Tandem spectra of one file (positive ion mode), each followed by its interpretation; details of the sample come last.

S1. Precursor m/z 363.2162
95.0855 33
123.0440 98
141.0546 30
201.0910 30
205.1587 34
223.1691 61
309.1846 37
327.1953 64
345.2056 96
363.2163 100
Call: Composition C21H31O5+; not identified further. Confidence 1.00. Retention 5.4 min.
Fragment ions: 363.2163: C21H31O5+ precursor | 345.2056: C21H29O4+ loss of H2O | 327.1953: C21H27O3+ loss of 2 H2O | 309.1846: C21H25O2+ loss of 3 H2O | 223.1691: C14H23O2+ | 205.1587: C14H21O+ | 201.0910: C13H13O2+ | 141.0546: C7H9O3+ | 123.0440: C7H7O2+ | 95.0855: C7H11+

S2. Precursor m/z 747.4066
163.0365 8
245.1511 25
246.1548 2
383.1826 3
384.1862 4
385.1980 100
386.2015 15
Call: Composition C42H60NaO10+; not identified further. Confidence 0.97. Retention 5.4 min.
Fragment ions: 385.1980: C21H30NaO5+ | 245.1511: C14H22NaO2+ | 163.0365: C7H8NaO3+

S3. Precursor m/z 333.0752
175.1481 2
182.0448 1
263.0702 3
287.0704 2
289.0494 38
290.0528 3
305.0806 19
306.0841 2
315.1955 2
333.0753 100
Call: Composition C20H13O5+; not identified further. Confidence 0.98. Retention 5.4 min.
Candidates for C20H12O5 [M+H]+, with the chance of each: 1,4,9-trihydroxy-1,2-dihydroperylene-3,10-dione, O=c1ccc2c3c(c4ccc(O)c5c(=O)ccc2c45)C(O)CC(O)=c13 16% | other 84%
Fragment ions: 333.0753: C20H13O5+ precursor | 305.0806: C19H13O4+ loss of CO | 287.0704: C19H11O3+ loss of CH2O2 | 263.0702: C17H11O3+ loss of C3H2O2

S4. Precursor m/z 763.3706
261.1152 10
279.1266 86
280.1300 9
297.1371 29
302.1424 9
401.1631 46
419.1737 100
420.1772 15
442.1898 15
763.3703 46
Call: Unassigned. Retention 5.4 min.

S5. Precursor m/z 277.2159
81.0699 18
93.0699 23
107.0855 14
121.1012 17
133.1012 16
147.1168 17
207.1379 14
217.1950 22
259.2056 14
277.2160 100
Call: Composition C18H29O2+; not identified further. Confidence 1.00. Retention 5.4 min.
Fragment ions: 277.2160: C18H29O2+ precursor | 259.2056: C18H27O+ loss of H2O | 217.1950: C16H25+ loss of C2H4O2 | 207.1379: C13H19O2+ loss of C5H10 | 147.1168: C11H15+ | 133.1012: C10H13+ | 107.0855: C8H11+ | 93.0699: C7H9+ | 81.0699: C6H9+

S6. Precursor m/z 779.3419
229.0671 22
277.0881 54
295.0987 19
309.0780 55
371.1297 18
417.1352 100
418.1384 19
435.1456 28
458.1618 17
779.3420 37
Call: Unassigned. Retention 5.4 min.

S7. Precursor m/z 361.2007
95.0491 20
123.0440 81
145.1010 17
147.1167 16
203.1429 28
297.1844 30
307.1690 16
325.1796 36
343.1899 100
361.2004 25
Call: Composition C21H29O5+; not identified further. Confidence 1.00. Retention 5.4 min.
Fragment ions: 361.2004: C21H29O5+ precursor | 343.1899: C21H27O4+ loss of H2O | 325.1796: C21H25O3+ loss of 2 H2O | 307.1690: C21H23O2+ loss of 3 H2O | 297.1844: C20H25O2+ loss of CH2O2 + H2O | 203.1429: C14H19O+ | 147.1167: C11H15+ | 145.1010: C11H13+ | 123.0440: C7H7O2+ | 95.0491: C6H7O+

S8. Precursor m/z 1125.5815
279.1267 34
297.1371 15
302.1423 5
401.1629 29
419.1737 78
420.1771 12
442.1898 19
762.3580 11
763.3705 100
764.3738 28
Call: Unknown. Retention 5.4 min.

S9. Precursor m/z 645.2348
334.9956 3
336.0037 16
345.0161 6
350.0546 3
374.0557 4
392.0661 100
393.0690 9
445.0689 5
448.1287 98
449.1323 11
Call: No confident match or formula. Retention 5.4 min.

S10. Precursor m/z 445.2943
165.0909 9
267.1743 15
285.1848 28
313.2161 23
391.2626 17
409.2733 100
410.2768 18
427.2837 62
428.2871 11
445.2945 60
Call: Composition C27H41O5+; not identified further. Confidence 1.00. Retention 5.4 min.
Fragment ions: 445.2945: C27H41O5+ precursor | 427.2837: C27H39O4+ loss of H2O | 409.2733: C27H37O3+ loss of 2 H2O | 391.2626: C27H35O2+ loss of 3 H2O | 313.2161: C21H29O2+ | 285.1848: C19H25O2+ | 267.1743: C19H23O+ | 165.0909: C10H13O2+

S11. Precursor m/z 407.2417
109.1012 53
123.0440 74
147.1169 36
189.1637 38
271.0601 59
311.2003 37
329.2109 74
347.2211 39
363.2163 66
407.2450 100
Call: Ion C23H35O6+, likely [M+H]+ of C23H34O6; structure open. Confidence 0.91. Retention 5.5 min.
Fragment ions: 407.2450: C23H35O6+ precursor | 363.2163: C21H31O5+ loss of C2H4O | 347.2211: C21H31O4+ loss of C2H4O2 | 329.2109: C21H29O3+ loss of C2H6O3 | 311.2003: C21H27O2+ loss of C2H8O4 | 189.1637: C14H21+ | 147.1169: C11H15+ | 123.0440: C7H7O2+ | 109.1012: C8H13+

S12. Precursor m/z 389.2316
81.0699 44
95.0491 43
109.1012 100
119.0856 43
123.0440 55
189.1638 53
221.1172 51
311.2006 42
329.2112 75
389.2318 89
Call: Composition C23H33O5+; not identified further. Confidence 1.00. Retention 5.5 min.
Fragment ions: 389.2318: C23H33O5+ precursor | 329.2112: C21H29O3+ loss of C2H4O2 | 311.2006: C21H27O2+ loss of C2H6O3 | 221.1172: C13H17O3+ | 189.1638: C14H21+ | 123.0440: C7H7O2+ | 119.0856: C9H11+ | 109.1012: C8H13+ | 95.0491: C6H7O+ | 81.0699: C6H9+

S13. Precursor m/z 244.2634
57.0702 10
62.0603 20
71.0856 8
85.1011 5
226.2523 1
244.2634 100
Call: Ion C15H34NO+, likely [M+H]+ of C15H33NO; structure open. Confidence 0.99. Retention 5.5 min.
Candidates for C15H33NO [M+H]+, with the chance of each: 2-(tridecan-2-ylamino)ethanol, CCCCCCCCCCCC(C)NCCO 16% | other 84%
Fragment ions: 244.2634: C15H34NO+ precursor | 85.1011: C6H13+ | 71.0856: C5H11+ | 62.0603: C2H8NO+ | 57.0702: C4H9+

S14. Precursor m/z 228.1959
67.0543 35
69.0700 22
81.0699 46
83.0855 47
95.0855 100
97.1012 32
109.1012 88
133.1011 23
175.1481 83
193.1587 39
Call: Composition C13H26NO2+; not identified further. Confidence 1.00. Retention 5.5 min.
Fragment ions: 193.1587: C13H21O+ loss of H2O + NH3 | 175.1481: C13H19+ loss of 2 H2O + NH3 | 133.1011: C10H13+ loss of C3H13NO2 | 109.1012: C8H13+ | 97.1012: C7H13+ | 95.0855: C7H11+ | 83.0855: C6H11+ | 81.0699: C6H9+ | 69.0700: C5H9+ | 67.0543: C5H7+

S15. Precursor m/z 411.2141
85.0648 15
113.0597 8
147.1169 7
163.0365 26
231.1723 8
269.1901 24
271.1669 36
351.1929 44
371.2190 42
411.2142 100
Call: Ion C23H32NaO5+, likely [M+Na]+ of C23H32O5; structure open. Confidence 0.93. Retention 5.5 min.
Fragment ions: 411.2142: C23H32NaO5+ precursor | 351.1929: C21H28NaO3+ loss of C2H4O2 | 271.1669: C16H24NaO2+ | 269.1901: C19H25O+ | 231.1723: C14H24NaO+ | 163.0365: C7H8NaO3+ | 147.1169: C11H15+ | 113.0597: C6H9O2+ | 85.0648: C5H9O+

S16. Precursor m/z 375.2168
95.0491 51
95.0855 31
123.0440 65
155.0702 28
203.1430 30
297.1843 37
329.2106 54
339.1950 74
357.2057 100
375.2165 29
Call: Composition C22H31O5+; not identified further. Class: Prenol lipids. Confidence 1.00. Retention 5.5 min.
Fragment ions: 375.2165: C22H31O5+ precursor | 357.2057: C22H29O4+ loss of H2O | 339.1950: C22H27O3+ loss of 2 H2O | 329.2106: C21H29O3+ loss of CH2O2 | 297.1843: C20H25O2+ loss of C2H6O3 | 203.1430: C14H19O+ | 155.0702: C8H11O3+ | 123.0440: C7H7O2+ | 95.0855: C7H11+ | 95.0491: C6H7O+

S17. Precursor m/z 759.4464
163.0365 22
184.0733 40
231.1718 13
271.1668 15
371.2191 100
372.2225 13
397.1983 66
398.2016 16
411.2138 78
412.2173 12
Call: Unknown. Retention 5.6 min.

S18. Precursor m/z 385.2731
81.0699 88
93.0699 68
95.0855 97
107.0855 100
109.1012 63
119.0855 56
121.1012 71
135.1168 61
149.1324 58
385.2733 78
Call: Composition C25H37O3+; not identified further. Confidence 1.00. Retention 5.6 min.
Fragment ions: 385.2733: C25H37O3+ precursor | 149.1324: C11H17+ | 135.1168: C10H15+ | 119.0855: C9H11+ | 109.1012: C8H13+ | 107.0855: C8H11+ | 95.0855: C7H11+ | 93.0699: C7H9+ | 81.0699: C6H9+

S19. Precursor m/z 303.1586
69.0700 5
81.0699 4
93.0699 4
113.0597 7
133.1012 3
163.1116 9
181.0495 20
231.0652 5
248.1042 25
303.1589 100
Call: Composition C18H23O4+; not identified further. Confidence 0.98. Retention 5.6 min.
Fragment ions: 303.1589: C18H23O4+ precursor | 248.1042: C14H16O4+• | 231.0652: C13H11O4+ loss of C5H12 | 181.0495: C9H9O4+ | 163.1116: C11H15O+ | 133.1012: C10H13+ | 113.0597: C6H9O2+ | 93.0699: C7H9+ | 81.0699: C6H9+ | 69.0700: C5H9+

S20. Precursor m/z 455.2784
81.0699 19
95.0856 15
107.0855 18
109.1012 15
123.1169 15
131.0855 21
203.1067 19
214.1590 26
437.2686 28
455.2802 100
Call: Composition C28H39O5+; not identified further. Confidence 0.99. Retention 5.6 min.
Fragment ions: 455.2802: C28H39O5+ precursor | 437.2686: C28H37O4+ loss of H2O | 203.1067: C13H15O2+ | 131.0855: C10H11+ | 123.1169: C9H15+ | 109.1012: C8H13+ | 107.0855: C8H11+ | 95.0856: C7H11+ | 81.0699: C6H9+

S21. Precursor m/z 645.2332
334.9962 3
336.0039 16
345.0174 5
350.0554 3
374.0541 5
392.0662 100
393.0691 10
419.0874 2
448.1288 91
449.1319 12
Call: Not annotated. Retention 5.6 min.

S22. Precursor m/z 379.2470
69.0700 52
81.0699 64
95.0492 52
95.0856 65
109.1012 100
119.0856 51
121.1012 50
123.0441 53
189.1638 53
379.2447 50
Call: No confident match or formula. Retention 5.6 min.

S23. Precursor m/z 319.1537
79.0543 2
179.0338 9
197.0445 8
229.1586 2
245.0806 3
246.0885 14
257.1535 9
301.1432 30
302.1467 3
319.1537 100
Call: Composition C18H23O5+; not identified further. Possibly formed in the source. Confidence 0.99. Retention 5.6 min.
Fragment ions: 319.1537: C18H23O5+ precursor | 301.1432: C18H21O4+ loss of H2O | 257.1535: C17H21O2+ loss of CH2O3 | 246.0885: C14H14O4+• | 245.0806: C14H13O4+ loss of C4H10O | 229.1586: C16H21O+ loss of C2H2O4 | 197.0445: C9H9O5+ | 179.0338: C9H7O4+ | 79.0543: C6H7+

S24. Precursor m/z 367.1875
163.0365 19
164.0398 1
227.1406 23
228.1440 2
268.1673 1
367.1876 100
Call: Ion C21H28NaO4+, likely [M+Na]+ of C21H28O4; structure open. Confidence 0.90. Retention 5.6 min.
Candidates for C21H28O4 [M+Na]+, with the chance of each: CC1CC(=O)C2=C(O1)OC1(C)CCC3C(C)(C)C=CC(=O)C3(C)C1C2 16% | CC1CC2=C(CC3C(C)(CCC4C(C)(C)C=CC(=O)C43C)O2)C(=O)O1 9% | CC(C=O)=CCCC(C)C1=CCC2(C)OC3=C(CC12)C(=O)CCC3O 5% | other 70%
Fragment ions: 367.1876: C21H28NaO4+ precursor | 227.1406: C14H20NaO+ | 163.0365: C7H8NaO3+

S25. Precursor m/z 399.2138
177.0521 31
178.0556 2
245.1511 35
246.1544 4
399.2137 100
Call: Ion C22H32NaO5+, likely [M+Na]+ of C22H32O5; structure open. Confidence 0.98. Retention 5.7 min.
Fragment ions: 399.2137: C22H32NaO5+ precursor | 245.1511: C14H22NaO2+ | 177.0521: C8H10NaO3+

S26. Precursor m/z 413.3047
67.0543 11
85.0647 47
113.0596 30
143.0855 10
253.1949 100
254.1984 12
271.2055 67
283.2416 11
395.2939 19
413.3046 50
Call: Composition C27H41O3+; not identified further. Class: Steroids and steroid derivatives. Confidence 0.99. Retention 5.7 min.
Fragment ions: 413.3046: C27H41O3+ precursor | 395.2939: C27H39O2+ loss of H2O | 283.2416: C21H31+ | 271.2055: C19H27O+ | 253.1949: C19H25+ | 143.0855: C11H11+ | 113.0596: C6H9O2+ | 85.0647: C5H9O+ | 67.0543: C5H7+

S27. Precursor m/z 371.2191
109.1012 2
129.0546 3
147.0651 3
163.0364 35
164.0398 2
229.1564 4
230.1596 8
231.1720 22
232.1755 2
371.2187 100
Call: Ion C21H32NaO4+, likely [M+Na]+ of C21H32O4; structure open. Confidence 0.93. Retention 5.7 min.
Fragment ions: 371.2187: C21H32NaO4+ precursor | 231.1720: C14H24NaO+ | 229.1564: C14H22NaO+ | 163.0364: C7H8NaO3+ | 147.0651: C6H11O4+ | 129.0546: C6H9O3+ | 109.1012: C8H13+

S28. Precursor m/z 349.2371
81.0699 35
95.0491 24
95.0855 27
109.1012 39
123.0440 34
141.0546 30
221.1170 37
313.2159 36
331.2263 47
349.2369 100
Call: Composition C21H33O4+; not identified further. Confidence 1.00. Retention 5.7 min.
Fragment ions: 349.2369: C21H33O4+ precursor | 331.2263: C21H31O3+ loss of H2O | 313.2159: C21H29O2+ loss of 2 H2O | 221.1170: C13H17O3+ | 141.0546: C7H9O3+ | 123.0440: C7H7O2+ | 109.1012: C8H13+ | 95.0855: C7H11+ | 95.0491: C6H7O+ | 81.0699: C6H9+

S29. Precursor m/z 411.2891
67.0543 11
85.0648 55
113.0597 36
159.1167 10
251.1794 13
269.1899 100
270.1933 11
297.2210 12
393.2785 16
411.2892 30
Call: Composition C27H39O3+; not identified further. Class: Steroids and steroid derivatives. Confidence 1.00. Retention 5.7 min.
Fragment ions: 411.2892: C27H39O3+ precursor | 393.2785: C27H37O2+ loss of H2O | 297.2210: C21H29O+ | 269.1899: C19H25O+ | 251.1794: C19H23+ | 159.1167: C12H15+ | 113.0597: C6H9O2+ | 85.0648: C5H9O+ | 67.0543: C5H7+

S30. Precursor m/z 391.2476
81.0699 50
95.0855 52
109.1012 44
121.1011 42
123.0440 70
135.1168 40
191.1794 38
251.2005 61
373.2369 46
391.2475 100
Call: Composition C23H35O5+; not identified further. Confidence 1.00. Retention 5.7 min.
Fragment ions: 391.2475: C23H35O5+ precursor | 373.2369: C23H33O4+ loss of H2O | 251.2005: C16H27O2+ | 191.1794: C14H23+ | 135.1168: C10H15+ | 123.0440: C7H7O2+ | 109.1012: C8H13+ | 95.0855: C7H11+ | 81.0699: C6H9+

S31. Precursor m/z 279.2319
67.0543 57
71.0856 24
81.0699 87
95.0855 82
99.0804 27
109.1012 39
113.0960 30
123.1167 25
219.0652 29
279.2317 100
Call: Composition C18H31O2+; not identified further. Class: Fatty Acyls. Confidence 1.00. Retention 5.7 min.
Fragment ions: 279.2317: C18H31O2+ precursor | 123.1167: C9H15+ | 113.0960: C7H13O+ | 109.1012: C8H13+ | 99.0804: C6H11O+ | 95.0855: C7H11+ | 81.0699: C6H9+ | 71.0856: C5H11+ | 67.0543: C5H7+

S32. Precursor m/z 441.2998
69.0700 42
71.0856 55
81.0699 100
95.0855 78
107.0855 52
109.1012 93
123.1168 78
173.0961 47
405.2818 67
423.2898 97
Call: Not annotated. Retention 5.8 min.

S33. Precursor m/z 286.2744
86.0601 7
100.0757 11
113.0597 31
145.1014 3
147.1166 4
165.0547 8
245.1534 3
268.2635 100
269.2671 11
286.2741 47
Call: Ion C17H36NO2+, likely [M+H]+ of C17H35NO2; structure open. Confidence 0.91. Retention 5.8 min.
Fragment ions: 286.2741: C17H36NO2+ precursor | 268.2635: C17H34NO+ loss of H2O | 147.1166: C11H15+ | 113.0597: C6H9O2+ | 100.0757: C5H10NO+ | 86.0601: C4H8NO+

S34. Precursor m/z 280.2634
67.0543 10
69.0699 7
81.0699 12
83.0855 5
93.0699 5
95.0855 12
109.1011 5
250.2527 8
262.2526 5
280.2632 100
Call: Composition C18H34NO+; not identified further. Confidence 0.99. Retention 5.8 min.
Fragment ions: 280.2632: C18H34NO+ precursor | 262.2526: C18H32N+ loss of H2O | 250.2527: C17H32N+ loss of CH2O | 109.1011: C8H13+ | 95.0855: C7H11+ | 93.0699: C7H9+ | 83.0855: C6H11+ | 81.0699: C6H9+ | 69.0699: C5H9+ | 67.0543: C5H7+

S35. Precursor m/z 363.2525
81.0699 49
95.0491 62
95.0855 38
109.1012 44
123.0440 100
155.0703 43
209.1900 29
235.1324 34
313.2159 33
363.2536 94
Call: Composition C22H35O4+; not identified further. Class: Prenol lipids. Confidence 1.00. Retention 5.8 min.
Fragment ions: 363.2536: C22H35O4+ precursor | 313.2159: C21H29O2+ loss of CH6O2 | 235.1324: C14H19O3+ | 209.1900: C14H25O+ | 155.0703: C8H11O3+ | 123.0440: C7H7O2+ | 109.1012: C8H13+ | 95.0855: C7H11+ | 95.0491: C6H7O+ | 81.0699: C6H9+

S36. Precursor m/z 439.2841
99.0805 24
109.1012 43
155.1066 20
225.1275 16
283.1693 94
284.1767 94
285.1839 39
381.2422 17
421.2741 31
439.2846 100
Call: Composition C28H39O4+; not identified further. Confidence 0.99. Retention 5.9 min.
Fragment ions: 439.2846: C28H39O4+ precursor | 421.2741: C28H37O3+ loss of H2O | 381.2422: C25H33O3+ loss of C3H6O | 285.1839: C19H25O2+ | 284.1767: C19H24O2+• | 283.1693: C19H23O2+ | 225.1275: C16H17O+ | 155.1066: C9H15O2+ | 109.1012: C8H13+ | 99.0805: C6H11O+

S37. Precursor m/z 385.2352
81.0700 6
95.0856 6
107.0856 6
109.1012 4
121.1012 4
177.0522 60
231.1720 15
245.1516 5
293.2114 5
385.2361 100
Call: Ion C22H34NaO4+, likely [M+Na]+ of C22H34O4; structure open. Confidence 0.97. Retention 5.9 min.
Fragment ions: 385.2361: C22H34NaO4+ precursor | 293.2114: C18H29O3+ loss of C4H5NaO | 245.1516: C14H22NaO2+ | 231.1720: C14H24NaO+ | 177.0522: C8H10NaO3+ | 109.1012: C8H13+ | 107.0856: C8H11+ | 95.0856: C7H11+ | 81.0700: C6H9+

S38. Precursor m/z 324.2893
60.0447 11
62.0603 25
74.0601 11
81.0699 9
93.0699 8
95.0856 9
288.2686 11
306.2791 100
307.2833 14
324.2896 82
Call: Composition C20H38NO2+; not identified further. Confidence 1.00. Retention 5.9 min.
Fragment ions: 324.2896: C20H38NO2+ precursor | 306.2791: C20H36NO+ loss of H2O | 288.2686: C20H34N+ loss of 2 H2O | 95.0856: C7H11+ | 93.0699: C7H9+ | 81.0699: C6H9+ | 74.0601: C3H8NO+ | 62.0603: C2H8NO+ | 60.0447: C2H6NO+

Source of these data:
Source: Alternaria
Instrument: Q Exactive
Study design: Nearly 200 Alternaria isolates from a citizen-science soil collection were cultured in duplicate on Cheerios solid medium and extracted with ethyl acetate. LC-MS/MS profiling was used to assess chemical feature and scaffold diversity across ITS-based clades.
Sample: extract: ethyl acetate; time: 3 weeks; material: fungal culture extract; method: C18 reverse phase, positive ESI, Q Exactive
Dataset: Chemical and Genetic Fungal Diversity
